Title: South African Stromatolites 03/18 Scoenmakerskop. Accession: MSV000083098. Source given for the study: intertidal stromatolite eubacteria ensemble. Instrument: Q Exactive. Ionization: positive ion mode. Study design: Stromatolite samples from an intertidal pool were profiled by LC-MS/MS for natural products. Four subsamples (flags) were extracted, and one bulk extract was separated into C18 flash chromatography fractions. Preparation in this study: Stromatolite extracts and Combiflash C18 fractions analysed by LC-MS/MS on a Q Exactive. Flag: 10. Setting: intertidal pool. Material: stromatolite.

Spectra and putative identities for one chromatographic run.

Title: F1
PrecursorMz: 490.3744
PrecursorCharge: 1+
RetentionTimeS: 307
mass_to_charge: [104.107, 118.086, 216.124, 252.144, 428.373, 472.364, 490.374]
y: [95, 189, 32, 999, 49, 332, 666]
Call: Tentative composition C26H52NO7+. Confidence 0.90.
Fragment ions: 104.107 C5H14NO+; 118.086 C5H12NO2+; 252.144 C10H22NO6+; 428.373 C25H50NO4+; 472.364 C26H50NO6+; 490.374 C26H52NO7+ precursor

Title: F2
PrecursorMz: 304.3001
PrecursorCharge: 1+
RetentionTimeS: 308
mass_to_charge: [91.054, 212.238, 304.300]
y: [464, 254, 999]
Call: Composition C21H38N+; not identified further. Confidence 1.00.
Fragment ions: 91.054 C7H7+; 212.238 C14H30N+; 304.300 C21H38N+ precursor

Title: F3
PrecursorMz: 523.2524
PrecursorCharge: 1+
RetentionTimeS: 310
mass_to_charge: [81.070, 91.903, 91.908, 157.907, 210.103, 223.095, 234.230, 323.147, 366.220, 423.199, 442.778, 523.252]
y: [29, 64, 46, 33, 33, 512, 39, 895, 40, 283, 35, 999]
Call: C25H40NaO10+; most likely C25H40O10 as [M+Na]+. No structure assigned. Confidence 0.96.
Fragment ions: 223.095 C10H16NaO4+; 323.147 C15H24NaO6+; 423.199 C20H32NaO8+; 523.252 C25H40NaO10+ precursor
Structure candidates for C25H40O10 [M+Na]+, most likely first: 12% CCC1CC(=O)OC(CC)CC(=O)OC(CC)CC(=O)OC(CC)CC(=O)OC(CC)CC(=O)O1; 5% CC1OC(=O)C(C)C(C)OC(=O)C(C)C(C)OC(=O)C(C)C(C)OC(=O)C(C)C(C)OC(=O)C1C (in silico); 3% CCCC1OC(=O)C(CCC)OC(=O)C(CCC)OC(=O)C(CCC)OC(=O)C(CCC)OC1=O (in silico); 80% something else

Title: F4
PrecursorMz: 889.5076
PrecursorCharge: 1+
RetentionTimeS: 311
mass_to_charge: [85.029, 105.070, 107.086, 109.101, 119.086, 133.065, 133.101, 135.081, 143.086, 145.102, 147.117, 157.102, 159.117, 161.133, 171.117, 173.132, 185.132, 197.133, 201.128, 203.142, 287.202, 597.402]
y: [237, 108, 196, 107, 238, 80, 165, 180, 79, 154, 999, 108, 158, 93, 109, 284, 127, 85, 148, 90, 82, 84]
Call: C52H73O12+; most likely C52H72O12 as [M+H]+. No structure assigned. Confidence 0.96.
Fragment ions: 85.029 C4H5O2+; 105.070 C8H9+; 107.086 C8H11+; 109.101 C8H13+; 119.086 C9H11+; 133.065 C9H9O+; 133.101 C10H13+; 135.081 C9H11O+; 143.086 C11H11+; 145.102 C11H13+; 147.117 C11H15+; 157.102 C12H13+; 159.117 C12H15+; 161.133 C12H17+; 171.117 C13H15+; 173.132 C13H17+; 185.132 C14H17+; 197.133 C15H17+; 201.128 C14H17O+; 203.142 C14H19O+; 287.202 C19H27O2+; 597.402 C33H57O9+
Structure candidates for C52H72O12 [M+H]+, most likely first: 19% astaxanthin dirhamnoside, CC(C=CC=C(C)C=CC1=C(C)C(=O)C(OC2OC(C)C(O)C(O)C2O)CC1(C)C)=CC=CC=C(C)C=CC=C(C)C=CC1=C(C)C(=O)C(OC2OC(C)C(O)C(O)C2O)CC1(C)C; 81% something else

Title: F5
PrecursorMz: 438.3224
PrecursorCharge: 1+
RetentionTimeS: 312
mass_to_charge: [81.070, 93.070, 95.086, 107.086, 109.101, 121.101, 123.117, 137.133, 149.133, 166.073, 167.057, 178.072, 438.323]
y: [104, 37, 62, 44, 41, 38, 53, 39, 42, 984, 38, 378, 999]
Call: C26H40N5O+; most likely C26H39N5O as [M+H]+. No structure assigned. Likely class: Prenol lipids. Confidence 0.98.
Fragment ions: 81.070 C6H9+; 95.086 C7H11+; 107.086 C8H11+; 109.101 C8H13+; 123.117 C9H15+; 149.133 C11H17+; 166.073 C6H8N5O+; 178.072 C7H8N5O+; 438.323 C26H40N5O+ precursor
Structure candidates for C26H39N5O [M+H]+, most likely first: 10% C=C1CCC2C(C)(C)CCCC2(C)C1CCC(C)=CCn1c(=O)n(C)c2ncnc(N)c21; 9% CC(=CCn1c(=O)n(C)c2ncnc(N)c21)CCC1(C)C(C)CCC2(C)C(C)=CCCC21; 4% C=C1CCC2C(C)(C)CCCC2(C)C1CCC(C)=CCn1c[n+](C)c2ncnc(N[O-])c21; 77% something else

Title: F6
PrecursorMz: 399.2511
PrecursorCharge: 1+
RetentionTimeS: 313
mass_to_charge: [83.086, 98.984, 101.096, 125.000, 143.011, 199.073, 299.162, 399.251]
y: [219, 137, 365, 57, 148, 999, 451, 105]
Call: Putatively Tri(butoxyethyl)phosphate (C18H39O7P, [M+H]+): CCCCOCCOP(=O)(OCCOCCCC)OCCOCCCC.
Fragment ions: 83.086 C6H11+; 98.984 H4O4P+; 101.096 C6H13O+ from *CCOCCCC; 125.000 C2H6O4P+; 143.011 C2H8O5P+; 199.073 C6H16O5P+; 299.162 C12H28O6P+ from *OP(=O)(OCCOCCCC)OCCOCCCC; 399.251 C18H40O7P+ precursor

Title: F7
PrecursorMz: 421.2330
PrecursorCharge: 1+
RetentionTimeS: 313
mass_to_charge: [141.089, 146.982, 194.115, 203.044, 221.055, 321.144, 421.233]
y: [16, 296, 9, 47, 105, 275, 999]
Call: C18H39NaO7P+; most likely C18H39O7P as [M+Na]+. No structure assigned. Confidence 1.00.
Fragment ions: 141.089 C6H14NaO2+; 146.982 C2H5NaO4P+; 203.044 C6H13NaO4P+; 221.055 C6H15NaO5P+; 321.144 C12H27NaO6P+; 421.233 C18H39NaO7P+ precursor
Structure candidates for C18H39O7P [M+Na]+, most likely first: 14% Tri(butoxyethyl)phosphate, CCCCOCCOP(=O)(OCCOCCCC)OCCOCCCC; 86% something else

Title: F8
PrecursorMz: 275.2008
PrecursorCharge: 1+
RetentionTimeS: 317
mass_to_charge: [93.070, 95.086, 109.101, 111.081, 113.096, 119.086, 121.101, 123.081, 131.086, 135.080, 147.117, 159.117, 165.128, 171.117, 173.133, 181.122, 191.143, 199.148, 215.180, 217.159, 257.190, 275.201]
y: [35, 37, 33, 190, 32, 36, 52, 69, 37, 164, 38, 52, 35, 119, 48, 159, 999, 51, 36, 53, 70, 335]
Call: Composition C18H27O2+; not identified further. Confidence 1.00.
Fragment ions: 111.081 C7H11O+; 121.101 C9H13+; 123.081 C8H11O+; 135.080 C9H11O+; 159.117 C12H15+; 171.117 C13H15+; 173.133 C13H17+; 181.122 C11H17O2+; 191.143 C13H19O+; 199.148 C15H19+; 217.159 C15H21O+; 257.190 C18H25O+; 275.201 C18H27O2+ precursor

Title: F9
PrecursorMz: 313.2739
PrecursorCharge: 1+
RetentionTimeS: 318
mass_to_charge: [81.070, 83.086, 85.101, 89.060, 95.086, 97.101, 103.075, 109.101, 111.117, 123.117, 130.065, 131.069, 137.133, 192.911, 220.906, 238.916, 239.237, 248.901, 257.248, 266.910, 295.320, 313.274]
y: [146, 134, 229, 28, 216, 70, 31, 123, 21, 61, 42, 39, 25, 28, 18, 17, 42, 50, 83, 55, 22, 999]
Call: Composition C19H37O3+; not identified further. Confidence 1.00.
Fragment ions: 81.070 C6H9+; 83.086 C6H11+; 85.101 C6H13+; 95.086 C7H11+; 97.101 C7H13+; 103.075 C5H11O2+; 109.101 C8H13+; 111.117 C8H15+; 123.117 C9H15+; 137.133 C10H17+; 239.237 C16H31O+; 257.248 C16H33O2+; 313.274 C19H37O3+ precursor

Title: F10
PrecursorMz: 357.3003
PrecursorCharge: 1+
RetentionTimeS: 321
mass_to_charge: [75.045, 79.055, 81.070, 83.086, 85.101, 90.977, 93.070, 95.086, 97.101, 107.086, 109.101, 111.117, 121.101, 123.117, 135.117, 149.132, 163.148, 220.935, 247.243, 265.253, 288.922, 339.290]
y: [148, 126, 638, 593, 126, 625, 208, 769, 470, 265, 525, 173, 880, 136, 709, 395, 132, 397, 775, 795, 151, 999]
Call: [M+H]+ of MG 18:1, C21H40O4; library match, given at the level the spectrum supports. The chain is known only by its carbons and double bonds.
Fragment ions: 79.055 C6H7+; 81.070 C6H9+; 83.086 C6H11+; 85.101 C6H13+; 93.070 C7H9+; 95.086 C7H11+; 97.101 C7H13+; 107.086 C8H11+; 109.101 C8H13+; 111.117 C8H15+; 121.101 C9H13+; 123.117 C9H15+; 135.117 C10H15+; 149.132 C11H17+; 163.148 C12H19+; 247.243 C18H31+; 265.253 C18H33O+; 339.290 C21H39O3+

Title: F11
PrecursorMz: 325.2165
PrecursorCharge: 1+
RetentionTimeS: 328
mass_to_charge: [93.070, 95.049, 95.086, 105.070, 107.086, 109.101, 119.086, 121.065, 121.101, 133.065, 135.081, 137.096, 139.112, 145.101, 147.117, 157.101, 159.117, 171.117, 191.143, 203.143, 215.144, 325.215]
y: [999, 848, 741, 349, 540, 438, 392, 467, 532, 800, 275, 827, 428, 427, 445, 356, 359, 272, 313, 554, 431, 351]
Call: Composition C22H29O2+; not identified further. Confidence 1.00.
Fragment ions: 93.070 C7H9+; 95.049 C6H7O+; 95.086 C7H11+; 105.070 C8H9+; 107.086 C8H11+; 109.101 C8H13+; 119.086 C9H11+; 121.065 C8H9O+; 121.101 C9H13+; 133.065 C9H9O+; 135.081 C9H11O+; 137.096 C9H13O+; 139.112 C9H15O+; 145.101 C11H13+; 147.117 C11H15+; 157.101 C12H13+; 159.117 C12H15+; 171.117 C13H15+; 191.143 C13H19O+; 203.143 C14H19O+; 215.144 C15H19O+; 325.215 C22H29O2+ precursor

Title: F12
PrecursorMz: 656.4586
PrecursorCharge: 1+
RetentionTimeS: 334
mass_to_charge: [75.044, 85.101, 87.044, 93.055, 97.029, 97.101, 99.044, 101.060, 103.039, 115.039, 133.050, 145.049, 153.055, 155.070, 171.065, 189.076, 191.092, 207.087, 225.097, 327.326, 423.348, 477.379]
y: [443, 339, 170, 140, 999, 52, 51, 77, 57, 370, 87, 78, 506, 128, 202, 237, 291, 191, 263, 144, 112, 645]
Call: C32H66NO12+; most likely C32H62O12 as [M+NH4]+. No structure assigned. Confidence 0.98.
Fragment ions: 75.044 C3H7O2+; 85.101 C6H13+; 87.044 C4H7O2+; 93.055 C3H9O3+; 97.029 C5H5O2+; 97.101 C7H13+; 99.044 C5H7O2+; 101.060 C5H9O2+; 103.039 C4H7O3+; 115.039 C5H7O3+; 133.050 C5H9O4+; 145.049 C6H9O4+; 153.055 C8H9O3+; 155.070 C8H11O3+; 171.065 C8H11O4+; 189.076 C8H13O5+; 191.092 C8H15O5+; 207.087 C8H15O6+; 225.097 C8H17O7+; 327.326 C21H43O2+; 477.379 C26H53O7+

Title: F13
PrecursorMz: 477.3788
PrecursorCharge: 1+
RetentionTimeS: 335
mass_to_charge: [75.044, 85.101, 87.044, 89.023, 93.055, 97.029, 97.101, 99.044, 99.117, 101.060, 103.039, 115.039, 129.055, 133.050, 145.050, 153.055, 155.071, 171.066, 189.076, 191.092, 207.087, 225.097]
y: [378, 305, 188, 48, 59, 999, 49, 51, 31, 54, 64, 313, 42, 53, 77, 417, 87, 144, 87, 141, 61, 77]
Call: Composition C26H53O7+; not identified further. Confidence 0.97.
Fragment ions: 75.044 C3H7O2+; 85.101 C6H13+; 87.044 C4H7O2+; 89.023 C3H5O3+; 93.055 C3H9O3+; 97.029 C5H5O2+; 97.101 C7H13+; 99.044 C5H7O2+; 101.060 C5H9O2+; 103.039 C4H7O3+; 115.039 C5H7O3+; 129.055 C6H9O3+; 133.050 C5H9O4+; 145.050 C6H9O4+; 153.055 C8H9O3+; 155.071 C8H11O3+; 171.066 C8H11O4+; 189.076 C8H13O5+; 191.092 C8H15O5+; 207.087 C8H15O6+; 225.097 C8H17O7+

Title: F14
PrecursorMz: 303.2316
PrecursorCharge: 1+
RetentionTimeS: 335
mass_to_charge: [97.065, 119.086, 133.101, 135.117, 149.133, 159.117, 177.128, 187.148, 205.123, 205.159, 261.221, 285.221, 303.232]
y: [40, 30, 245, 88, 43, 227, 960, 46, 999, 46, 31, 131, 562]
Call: Composition C20H31O2+; not identified further. Confidence 0.99.
Fragment ions: 97.065 C6H9O+; 133.101 C10H13+; 135.117 C10H15+; 149.133 C11H17+; 159.117 C12H15+; 177.128 C12H17O+; 187.148 C14H19+; 205.123 C13H17O2+; 205.159 C14H21O+; 285.221 C20H29O+; 303.232 C20H31O2+ precursor

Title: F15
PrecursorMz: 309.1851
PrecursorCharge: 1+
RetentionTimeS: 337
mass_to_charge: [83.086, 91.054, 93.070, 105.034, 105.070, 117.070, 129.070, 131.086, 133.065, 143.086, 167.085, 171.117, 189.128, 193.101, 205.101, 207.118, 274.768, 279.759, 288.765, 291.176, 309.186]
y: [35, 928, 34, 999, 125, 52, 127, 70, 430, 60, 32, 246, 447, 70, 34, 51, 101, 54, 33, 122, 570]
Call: C21H25O2+; most likely C21H24O2 as [M+H]+. No structure assigned. Confidence 0.92.
Fragment ions: 91.054 C7H7+; 105.034 C7H5O+; 105.070 C8H9+; 117.070 C9H9+; 129.070 C10H9+; 131.086 C10H11+; 133.065 C9H9O+; 143.086 C11H11+; 171.117 C13H15+; 189.128 C13H17O+; 193.101 C15H13+; 207.118 C16H15+; 291.176 C21H23O+; 309.186 C21H25O2+ precursor

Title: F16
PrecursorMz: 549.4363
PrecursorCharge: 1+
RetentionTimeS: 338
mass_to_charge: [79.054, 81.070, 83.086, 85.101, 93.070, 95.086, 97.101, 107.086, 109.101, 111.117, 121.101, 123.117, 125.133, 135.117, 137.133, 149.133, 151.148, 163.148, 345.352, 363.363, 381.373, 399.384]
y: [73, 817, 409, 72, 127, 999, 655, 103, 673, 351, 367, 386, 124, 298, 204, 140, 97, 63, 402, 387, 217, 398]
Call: C30H61O8+; most likely C30H60O8 as [M+H]+. No structure assigned. Confidence 0.95.
Fragment ions: 79.054 C6H7+; 81.070 C6H9+; 83.086 C6H11+; 85.101 C6H13+; 93.070 C7H9+; 95.086 C7H11+; 97.101 C7H13+; 107.086 C8H11+; 109.101 C8H13+; 111.117 C8H15+; 121.101 C9H13+; 123.117 C9H15+; 125.133 C9H17+; 135.117 C10H15+; 137.133 C10H17+; 149.133 C11H17+; 151.148 C11H19+; 163.148 C12H19+; 381.373 C25H49O2+; 399.384 C25H51O3+

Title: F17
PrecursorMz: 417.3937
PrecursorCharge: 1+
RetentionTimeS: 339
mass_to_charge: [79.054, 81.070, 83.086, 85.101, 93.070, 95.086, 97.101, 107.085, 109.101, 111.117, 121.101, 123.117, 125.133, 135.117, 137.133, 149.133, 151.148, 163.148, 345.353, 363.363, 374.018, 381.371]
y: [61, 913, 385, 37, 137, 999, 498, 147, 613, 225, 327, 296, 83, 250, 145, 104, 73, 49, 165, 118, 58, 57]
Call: C25H53O4+; most likely C25H52O4 as [M+H]+. No structure assigned. Likely class: Fatty Acyls. Confidence 0.97.
Fragment ions: 79.054 C6H7+; 81.070 C6H9+; 83.086 C6H11+; 93.070 C7H9+; 95.086 C7H11+; 97.101 C7H13+; 107.085 C8H11+; 109.101 C8H13+; 111.117 C8H15+; 121.101 C9H13+; 123.117 C9H15+; 125.133 C9H17+; 135.117 C10H15+; 137.133 C10H17+; 149.133 C11H17+; 151.148 C11H19+; 163.148 C12H19+; 345.353 C25H45+; 363.363 C25H47O+; 381.371 C25H49O2+

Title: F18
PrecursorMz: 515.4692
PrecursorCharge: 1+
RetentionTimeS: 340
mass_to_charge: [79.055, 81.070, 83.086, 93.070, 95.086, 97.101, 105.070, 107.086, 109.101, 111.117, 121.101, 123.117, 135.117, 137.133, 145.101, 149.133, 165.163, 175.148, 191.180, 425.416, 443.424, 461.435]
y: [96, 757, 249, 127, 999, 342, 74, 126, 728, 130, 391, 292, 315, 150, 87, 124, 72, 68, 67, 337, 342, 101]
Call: C31H63O5+; most likely C31H62O5 as [M+H]+. No structure assigned. Confidence 0.98.
Fragment ions: 79.055 C6H7+; 81.070 C6H9+; 83.086 C6H11+; 93.070 C7H9+; 95.086 C7H11+; 97.101 C7H13+; 105.070 C8H9+; 107.086 C8H11+; 109.101 C8H13+; 111.117 C8H15+; 121.101 C9H13+; 123.117 C9H15+; 135.117 C10H15+; 137.133 C10H17+; 145.101 C11H13+; 149.133 C11H17+; 175.148 C13H19+; 191.180 C14H23+; 425.416 C31H53+; 443.424 C31H55O+; 461.435 C31H57O2+
Structure candidates for C31H62O5 [M+H]+, most likely first: 12% 2-[2,2,3,3-tetrakis(2-hydroxyethyl)cyclohenicosyl]ethanol, OCCC1CCCCCCCCCCCCCCCCCCC(CCO)(CCO)C1(CCO)CCO; 6% [2,2,3,3-tetrakis(hydroxymethyl)cyclohexacosyl]methanol, OCC1CCCCCCCCCCCCCCCCCCCCCCCC(CO)(CO)C1(CO)CO; 82% something else

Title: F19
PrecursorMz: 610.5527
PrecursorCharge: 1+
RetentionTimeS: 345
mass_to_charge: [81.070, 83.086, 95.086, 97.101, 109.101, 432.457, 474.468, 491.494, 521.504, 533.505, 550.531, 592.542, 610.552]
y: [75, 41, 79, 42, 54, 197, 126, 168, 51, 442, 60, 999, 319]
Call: C36H72N3O4+; most likely C36H71N3O4 as [M+H]+. No structure assigned. Confidence 0.88.
Fragment ions: 81.070 C6H9+; 83.086 C6H11+; 95.086 C7H11+; 97.101 C7H13+; 109.101 C8H13+; 432.457 C30H58N+; 474.468 C32H60NO+; 491.494 C32H63N2O+; 521.504 C33H65N2O2+; 533.505 C34H65N2O2+; 550.531 C34H68N3O2+; 592.542 C36H70N3O3+; 610.552 C36H72N3O4+ precursor

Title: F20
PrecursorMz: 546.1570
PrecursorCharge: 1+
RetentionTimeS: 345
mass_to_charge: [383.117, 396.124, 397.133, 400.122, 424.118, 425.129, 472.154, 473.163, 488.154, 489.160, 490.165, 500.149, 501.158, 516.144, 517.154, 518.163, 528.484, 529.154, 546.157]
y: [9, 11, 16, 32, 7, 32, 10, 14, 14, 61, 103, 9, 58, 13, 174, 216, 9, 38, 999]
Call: No confident match or formula.

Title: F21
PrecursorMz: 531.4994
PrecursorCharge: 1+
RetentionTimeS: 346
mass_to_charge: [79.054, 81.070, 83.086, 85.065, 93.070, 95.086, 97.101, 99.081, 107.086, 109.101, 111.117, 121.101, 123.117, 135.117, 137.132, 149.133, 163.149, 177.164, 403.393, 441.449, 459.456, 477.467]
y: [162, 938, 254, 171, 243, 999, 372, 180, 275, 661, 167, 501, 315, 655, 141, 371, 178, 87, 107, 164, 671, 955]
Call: C32H67O5+; most likely C32H66O5 as [M+H]+. No structure assigned. Confidence 0.95.
Fragment ions: 79.054 C6H7+; 81.070 C6H9+; 83.086 C6H11+; 85.065 C5H9O+; 93.070 C7H9+; 95.086 C7H11+; 97.101 C7H13+; 99.081 C6H11O+; 107.086 C8H11+; 109.101 C8H13+; 111.117 C8H15+; 121.101 C9H13+; 123.117 C9H15+; 135.117 C10H15+; 137.132 C10H17+; 149.133 C11H17+; 163.149 C12H19+; 177.164 C13H21+; 459.456 C32H59O+; 477.467 C32H61O2+

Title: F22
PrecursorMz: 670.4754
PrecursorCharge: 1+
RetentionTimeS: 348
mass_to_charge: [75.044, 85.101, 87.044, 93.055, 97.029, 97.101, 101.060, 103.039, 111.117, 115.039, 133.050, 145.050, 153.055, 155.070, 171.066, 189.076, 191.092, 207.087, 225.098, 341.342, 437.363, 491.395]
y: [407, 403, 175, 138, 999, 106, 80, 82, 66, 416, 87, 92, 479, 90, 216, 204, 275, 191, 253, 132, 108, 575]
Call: C33H68NO12+; most likely C33H64O12 as [M+NH4]+. No structure assigned. Confidence 0.93.
Fragment ions: 75.044 C3H7O2+; 85.101 C6H13+; 87.044 C4H7O2+; 93.055 C3H9O3+; 97.029 C5H5O2+; 97.101 C7H13+; 101.060 C5H9O2+; 103.039 C4H7O3+; 111.117 C8H15+; 115.039 C5H7O3+; 133.050 C5H9O4+; 145.050 C6H9O4+; 153.055 C8H9O3+; 155.070 C8H11O3+; 171.066 C8H11O4+; 189.076 C8H13O5+; 191.092 C8H15O5+; 207.087 C8H15O6+; 225.098 C8H17O7+; 341.342 C22H45O2+; 491.395 C27H55O7+

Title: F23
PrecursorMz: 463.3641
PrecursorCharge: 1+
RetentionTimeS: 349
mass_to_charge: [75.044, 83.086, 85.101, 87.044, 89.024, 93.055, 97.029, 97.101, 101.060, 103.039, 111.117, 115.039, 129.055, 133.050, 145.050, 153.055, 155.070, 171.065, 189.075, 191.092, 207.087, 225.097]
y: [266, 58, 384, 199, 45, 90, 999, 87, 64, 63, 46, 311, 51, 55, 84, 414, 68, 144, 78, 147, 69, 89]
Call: Composition C25H51O7+; not identified further. Confidence 0.99.
Fragment ions: 75.044 C3H7O2+; 83.086 C6H11+; 85.101 C6H13+; 87.044 C4H7O2+; 89.024 C3H5O3+; 93.055 C3H9O3+; 97.029 C5H5O2+; 97.101 C7H13+; 101.060 C5H9O2+; 103.039 C4H7O3+; 111.117 C8H15+; 115.039 C5H7O3+; 129.055 C6H9O3+; 133.050 C5H9O4+; 145.050 C6H9O4+; 153.055 C8H9O3+; 155.070 C8H11O3+; 171.065 C8H11O4+; 189.075 C8H13O5+; 191.092 C8H15O5+; 207.087 C8H15O6+; 225.097 C8H17O7+

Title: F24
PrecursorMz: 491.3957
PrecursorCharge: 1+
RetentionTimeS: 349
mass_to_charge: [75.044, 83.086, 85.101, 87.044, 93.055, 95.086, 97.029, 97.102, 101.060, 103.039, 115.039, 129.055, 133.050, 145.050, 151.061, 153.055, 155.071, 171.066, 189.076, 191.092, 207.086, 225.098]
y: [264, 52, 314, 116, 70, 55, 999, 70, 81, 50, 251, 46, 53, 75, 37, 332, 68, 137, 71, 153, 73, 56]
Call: Composition C27H55O7+; not identified further. Confidence 0.98.
Fragment ions: 75.044 C3H7O2+; 83.086 C6H11+; 85.101 C6H13+; 87.044 C4H7O2+; 93.055 C3H9O3+; 95.086 C7H11+; 97.029 C5H5O2+; 97.102 C7H13+; 101.060 C5H9O2+; 103.039 C4H7O3+; 115.039 C5H7O3+; 129.055 C6H9O3+; 133.050 C5H9O4+; 145.050 C6H9O4+; 153.055 C8H9O3+; 155.071 C8H11O3+; 171.066 C8H11O4+; 189.076 C8H13O5+; 191.092 C8H15O5+; 207.086 C8H15O6+; 225.098 C8H17O7+

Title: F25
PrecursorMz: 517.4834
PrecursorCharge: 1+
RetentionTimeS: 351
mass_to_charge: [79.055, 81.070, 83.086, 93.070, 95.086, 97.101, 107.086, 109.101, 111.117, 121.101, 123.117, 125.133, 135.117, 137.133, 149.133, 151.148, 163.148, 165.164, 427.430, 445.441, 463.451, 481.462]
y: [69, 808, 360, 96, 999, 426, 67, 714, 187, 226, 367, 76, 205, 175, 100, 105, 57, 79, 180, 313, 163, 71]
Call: C31H65O5+; most likely C31H64O5 as [M+H]+. No structure assigned. Likely class: Fatty Acyls. Confidence 0.97.
Fragment ions: 79.055 C6H7+; 81.070 C6H9+; 83.086 C6H11+; 93.070 C7H9+; 95.086 C7H11+; 97.101 C7H13+; 107.086 C8H11+; 109.101 C8H13+; 111.117 C8H15+; 121.101 C9H13+; 123.117 C9H15+; 125.133 C9H17+; 135.117 C10H15+; 137.133 C10H17+; 149.133 C11H17+; 151.148 C11H19+; 163.148 C12H19+; 165.164 C12H21+; 427.430 C31H55+; 445.441 C31H57O+; 463.451 C31H59O2+; 481.462 C31H61O3+
